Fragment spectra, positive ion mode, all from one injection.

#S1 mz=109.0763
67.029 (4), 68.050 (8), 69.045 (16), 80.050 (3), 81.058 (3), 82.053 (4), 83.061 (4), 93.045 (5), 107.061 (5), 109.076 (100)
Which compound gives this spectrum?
The ion is C6H9N2+. RT = 455 s.
Fragment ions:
- m/z 67.029 C3H3N2+ (loss of C3H6)
- m/z 68.050 C4H6N+ (loss of C2H3N)
- m/z 69.045 C3H5N2+ (loss of C3H4)
- m/z 80.050 C5H6N+ (loss of CH3N)
- m/z 83.061 C4H7N2+ (loss of C2H2)
- m/z 93.045 C5H5N2+ (loss of CH4)
- m/z 109.076 precursor

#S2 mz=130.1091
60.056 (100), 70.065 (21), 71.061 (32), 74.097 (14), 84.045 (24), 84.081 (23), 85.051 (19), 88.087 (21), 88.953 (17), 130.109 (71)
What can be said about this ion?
C4H12N5+; most likely C4H11N5 as [M+H]+. No structure assigned. Class: Organonitrogen compounds. RT = 16 s.
Fragment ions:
- m/z 71.061 C3H7N2+ (loss of CH5N3)
- m/z 88.087 C3H10N3+ (loss of CH2N2)
- m/z 130.109 precursor

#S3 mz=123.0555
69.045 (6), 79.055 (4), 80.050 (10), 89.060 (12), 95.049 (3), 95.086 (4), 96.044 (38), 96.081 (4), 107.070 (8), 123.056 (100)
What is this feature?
C6H7N2O+; most likely C6H6N2O as [M+H]+. No structure assigned. RT = 20 s.
Ranked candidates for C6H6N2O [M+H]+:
- Nicotinamide, NC(=O)c1cccnc1 (0.34)
- Isonicotinamide, NC(=O)c1ccncc1 (0.05)
- something else (0.61)
Fragment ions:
- m/z 69.045 C3H5N2+ (loss of C3H2O)
- m/z 80.050 C5H6N+ (loss of HNCO)
- m/z 96.044 C5H6NO+ (loss of HCN)
- m/z 123.056 precursor

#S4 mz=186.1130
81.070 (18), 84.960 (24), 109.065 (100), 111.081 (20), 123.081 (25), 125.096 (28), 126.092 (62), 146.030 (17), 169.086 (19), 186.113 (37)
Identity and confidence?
The ion is C9H16NO3+. RT = 158 s.
Fragment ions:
- m/z 81.070 C6H9+
- m/z 109.065 C7H9O+ (loss of C2H7NO2)
- m/z 111.081 C7H11O+ (loss of C2H5NO2)
- m/z 123.081 C8H11O+ (loss of CH5NO2)
- m/z 125.096 C8H13O+ (loss of CH3NO2)
- m/z 126.092 C7H12NO+ (loss of C2H4O2)
- m/z 169.086 C9H13O3+ (loss of NH3)
- m/z 186.113 precursor

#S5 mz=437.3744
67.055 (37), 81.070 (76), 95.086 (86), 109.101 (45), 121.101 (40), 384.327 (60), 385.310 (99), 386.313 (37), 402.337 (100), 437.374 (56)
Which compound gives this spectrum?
Level 4: C26H48N2O3 | [M+H]+. RT = 323 s.
Fragment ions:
- m/z 67.055 C5H7+
- m/z 81.070 C6H9+
- m/z 95.086 C7H11+
- m/z 109.101 C8H13+
- m/z 121.101 C9H13+
- m/z 384.327 C26H42NO+ (loss of 2 H2O + NH3)
- m/z 402.337 C26H44NO2+ (loss of H2O + NH3)
- m/z 437.374 precursor

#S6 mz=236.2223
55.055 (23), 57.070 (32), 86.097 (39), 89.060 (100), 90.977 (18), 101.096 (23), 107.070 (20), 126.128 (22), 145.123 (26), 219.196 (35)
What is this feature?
The ion is C12H30NO3+. Class: Organooxygen compounds. RT = 301 s.
Fragment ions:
- m/z 55.055 C4H7+
- m/z 57.070 C4H9+
- m/z 101.096 C6H13O+
- m/z 107.070 C4H11O3+
- m/z 219.196 C12H27O3+ (loss of NH3)

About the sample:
Instrument: Q Exactive
Run type: blank
Study: U19 T1000 Serum Untargeted Metabolomics
MassIVE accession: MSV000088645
